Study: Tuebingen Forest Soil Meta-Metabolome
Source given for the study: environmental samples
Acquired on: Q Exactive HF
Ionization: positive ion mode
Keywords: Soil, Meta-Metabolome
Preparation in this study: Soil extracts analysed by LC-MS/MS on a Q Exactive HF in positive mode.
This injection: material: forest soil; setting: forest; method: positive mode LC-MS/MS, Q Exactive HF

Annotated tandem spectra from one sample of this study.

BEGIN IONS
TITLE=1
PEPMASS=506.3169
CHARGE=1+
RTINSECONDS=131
57.034 64 C3H5O+
59.050 24
74.097 78
87.045 103 C4H7O2+
89.060 999 C4H9O2+
90.064 38
101.060 134 C5H9O2+
133.086 591
134.089 44
145.086 115
177.112 86 C8H17O4+
189.112 35
END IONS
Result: Ion C21H48NO12+, likely [M+NH4]+ of C21H44O12; structure open. Confidence 0.98.
Ranked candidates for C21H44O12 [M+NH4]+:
- OCCOCCOCCOCCOCCOCC(O)COCCOCCOCCOCCO (in silico) (6%)
- OCCOCCOCCOCCOCCOCCOCC(O)COCCOCCOCCO (in silico) (6%)
- something else (88%)

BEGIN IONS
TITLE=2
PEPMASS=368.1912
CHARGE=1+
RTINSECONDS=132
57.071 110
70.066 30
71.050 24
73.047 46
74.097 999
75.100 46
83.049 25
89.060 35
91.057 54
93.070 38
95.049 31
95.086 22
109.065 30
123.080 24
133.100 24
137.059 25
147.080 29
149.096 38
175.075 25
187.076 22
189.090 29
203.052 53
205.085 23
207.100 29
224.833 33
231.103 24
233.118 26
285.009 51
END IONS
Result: No annotation.

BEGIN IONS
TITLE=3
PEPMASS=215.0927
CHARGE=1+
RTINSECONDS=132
57.034 33
69.034 23
74.097 25
95.086 39
111.044 43
118.065 57 C8H8N+ (loss of C3H3N3O)
119.060 119 C7H7N2+ (loss of C4H4N2O)
128.050 42 C9H6N+ (loss of C2H5N3O)
132.081 22
145.076 999 C9H9N2+ (loss of C2H2N2O)
146.080 108
155.070 34
157.101 25
158.084 23
159.092 112 C10H11N2+ (loss of CN2O)
159.117 22
173.081 34
187.087 107
194.943 102
200.053 114
215.092 479 precursor
END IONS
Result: Composition C11H11N4O+; not identified further. This ion alone may not settle the call. Confidence 0.96.

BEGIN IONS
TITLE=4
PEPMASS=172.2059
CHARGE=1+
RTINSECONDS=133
57.034 199
57.070 55 C4H9+ (loss of C7H17N)
67.055 21
72.045 27
74.097 89 C4H12N+ (loss of C7H14)
76.022 20
86.060 21
89.940 19
90.904 34
91.055 21
103.033 63
105.070 23
119.086 28
128.143 21 C8H18N+ (loss of C3H8)
130.159 512 C8H20N+ (loss of C3H6)
131.086 50
131.163 40
131.930 39
132.066 32
132.081 56
145.101 20
146.081 100
148.977 48
149.940 59
150.014 22
151.937 26
157.101 21
172.206 999 precursor
END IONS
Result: Ion C11H26N+, likely [M+H]+ of C11H25N; structure open. Class: Organonitrogen compounds. Confidence 0.98.
Ranked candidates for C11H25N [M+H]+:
- N-butyl-N-propylbutan-1-amine, CCCCN(CCC)CCCC (10%)
- something else (90%)

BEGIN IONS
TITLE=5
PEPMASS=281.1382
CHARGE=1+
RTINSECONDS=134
74.097 57
81.071 60 C6H9+
93.070 64 C7H9+ (loss of C8H12O5)
95.086 50 C7H11+ (loss of C8H10O5)
105.070 89 C8H9+ (loss of C7H12O5)
107.086 98 C8H11+ (loss of C7H10O5)
111.044 60 C6H7O2+ (loss of C9H14O3)
119.086 42 C9H11+ (loss of C6H10O5)
125.060 41 C7H9O2+ (loss of C8H12O3)
131.086 155
133.101 43
143.086 49 C11H11+ (loss of C4H10O5)
145.101 163
161.060 78 C10H9O2+ (loss of C5H12O3)
161.133 45 C12H17+ (loss of C3H4O5)
171.117 265 C13H15+ (loss of C2H6O5)
173.096 39
173.132 327 C13H17+ (loss of C2H4O5)
174.136 50
175.075 52 C11H11O2+ (loss of C4H10O3)
189.128 116 C13H17O+ (loss of C2H4O4)
199.112 157 C14H15O+ (loss of CH6O4)
217.122 999 C14H17O2+ (loss of CH2O2 + H2O)
218.125 180
245.117 53 C15H17O3+ (loss of 2 H2O)
263.127 262 C15H19O4+ (loss of H2O)
264.131 46
281.137 173 precursor
END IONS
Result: Composition C15H21O5+; not identified further. Confidence 1.00.

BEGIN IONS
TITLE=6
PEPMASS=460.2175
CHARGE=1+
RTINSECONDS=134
57.070 112 C4H9+
69.034 36
70.066 173
74.097 999
75.100 59
85.029 148 C4H5O2+
87.044 110 C4H7O2+
89.060 139 C4H9O2+
97.029 60 C5H5O2+
99.045 32
103.039 64 C4H7O3+
107.086 31
131.086 48
133.085 38
145.050 31
145.102 31
171.117 74 C13H15+
173.131 71
199.111 53 C14H15O+
217.122 501 C14H17O2+
218.125 89
235.133 31
261.036 33
263.128 247 C15H19O4+ (loss of C6H15NO6)
264.131 54
281.138 542 C15H21O5+ (loss of C6H13NO5)
282.142 102
438.050 31
END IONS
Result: Composition C21H34NO10+; not identified further. Confidence 0.99.

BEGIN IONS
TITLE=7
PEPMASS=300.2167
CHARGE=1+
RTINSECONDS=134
57.070 104 C4H9+
71.050 37
74.097 999
75.100 41
81.070 48 C6H9+
83.050 37
93.070 46 C7H9+
95.050 45 C6H7O+
95.086 59 C7H11+
105.070 37
107.086 53 C8H11+ (loss of C8H19NO4)
109.065 46 C7H9O+ (loss of C9H21NO3)
109.101 46 C8H13+ (loss of C8H17NO4)
119.085 39
121.101 52
131.085 49
133.101 72
143.085 45 C11H11+ (loss of C5H19NO4)
145.101 43
147.080 54 C10H11O+ (loss of C6H19NO3)
147.116 36
149.096 44 C10H13O+ (loss of C6H17NO3)
159.080 48 C11H11O+ (loss of C5H19NO3)
161.096 42 C11H13O+ (loss of C5H17NO3)
173.096 47
187.111 68 C13H15O+ (loss of C3H15NO3)
199.112 42
218.764 64
END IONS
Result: Composition C16H30NO4+; not identified further. Confidence 0.99.

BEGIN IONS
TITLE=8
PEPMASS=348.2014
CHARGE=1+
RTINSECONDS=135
57.070 100 C4H9+
69.034 62 C4H5O+
74.097 999
81.070 80 C6H9+
85.029 81 C4H5O2+
85.065 50 C5H9O+
93.070 54 C7H9+
95.049 78 C6H7O+
95.086 66 C7H11+
97.065 57 C6H9O+
105.070 80 C8H9+
107.086 189 C8H11+
109.065 89 C7H9O+
109.101 101 C8H13+
119.085 53 C9H11+
123.117 85
131.086 49
132.102 68
145.101 55
149.096 60 C10H13O+ (loss of C6H17NO6)
151.038 50
151.112 108 C10H15O+ (loss of C6H15NO6)
165.092 57 C10H13O2+ (loss of C6H17NO5)
169.122 601 C10H17O2+ (loss of C6H13NO5)
170.125 65
173.095 49
189.090 61 C12H13O2+ (loss of C4H17NO5)
276.134 117
END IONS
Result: Composition C16H30NO7+; not identified further. Confidence 0.98.

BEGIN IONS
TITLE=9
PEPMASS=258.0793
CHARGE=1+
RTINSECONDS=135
57.071 82 C4H9+
74.097 380 C4H12N+ (loss of C7H4O4S)
75.100 22
121.029 443 C7H5O2+ (loss of C4H11NO2S)
122.032 33
184.006 96 C7H6NO3S+ (loss of C4H10O)
184.990 999 C7H5O4S+ (loss of C4H11N)
185.993 88
186.985 39
203.001 56
217.828 23
240.068 78 C11H14NO3S+ (loss of H2O)
258.079 51 precursor
END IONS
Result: Ion C11H16NO4S+, likely [M+H]+ of C11H15NO4S; structure open. Confidence 0.95.
Ranked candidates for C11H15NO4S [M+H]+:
- 2-(butylcarbamoyl)benzenesulfonic acid, CCCCNC(=O)c1ccccc1S(=O)(=O)O (10%)
- something else (90%)

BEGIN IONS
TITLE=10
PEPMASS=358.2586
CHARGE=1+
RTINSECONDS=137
57.071 101 C4H9+
74.097 999 C4H12N+
75.100 42
81.070 23
83.050 34
85.029 45 C4H5O2+
95.050 29
99.045 24
105.070 21
107.086 31
109.065 25
109.101 31
119.086 27
123.081 27
133.101 21
137.060 28
151.039 38
151.112 24
169.123 72 C10H17O2+ (loss of C9H19NO3)
181.086 36
222.028 32
228.966 103
234.990 27
256.996 26
END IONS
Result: Composition C19H36NO5+; not identified further. Confidence 0.91.

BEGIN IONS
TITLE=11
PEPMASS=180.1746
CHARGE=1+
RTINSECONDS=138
55.055 70 C4H7+ (loss of C8H15N)
72.938 70
74.097 42 C4H12N+ (loss of C8H10)
79.055 66 C6H7+ (loss of C6H15N)
81.070 945 C6H9+ (loss of C6H13N)
82.074 75
83.086 204 C6H11+ (loss of C6H11N)
93.070 47 C7H9+ (loss of C5H13N)
95.050 63
95.086 38
97.065 35
97.969 33
98.097 193 C6H12N+ (loss of C6H10)
99.044 52
100.112 329 C6H14N+ (loss of C6H8)
107.086 31
113.964 199
116.966 33
121.101 50
123.080 51
125.060 69
131.974 74
135.080 38
139.982 50
159.969 61
163.111 70
165.090 30
180.175 999 precursor
END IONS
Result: Ion C12H22N+, likely [M+H]+ of C12H21N; structure open. Confidence 0.97.

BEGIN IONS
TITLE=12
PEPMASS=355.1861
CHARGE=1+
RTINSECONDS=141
59.050 25
61.029 26
67.055 23
71.050 34
74.097 230 C4H12N+
79.055 28
87.045 46 C4H7O2+
93.070 45 C7H9+
95.086 40 C7H11+
107.086 49 C8H11+
121.040 143 C6H5N2O+
121.101 87
131.086 33
139.050 999 C6H7N2O2+
140.054 79
149.096 41 C10H13O+
171.022 44
323.160 99 C16H23N2O5+ (loss of CH4O)
324.162 24
355.185 204 precursor
END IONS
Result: Ion formula probably C17H27N2O6+. Confidence 0.58.
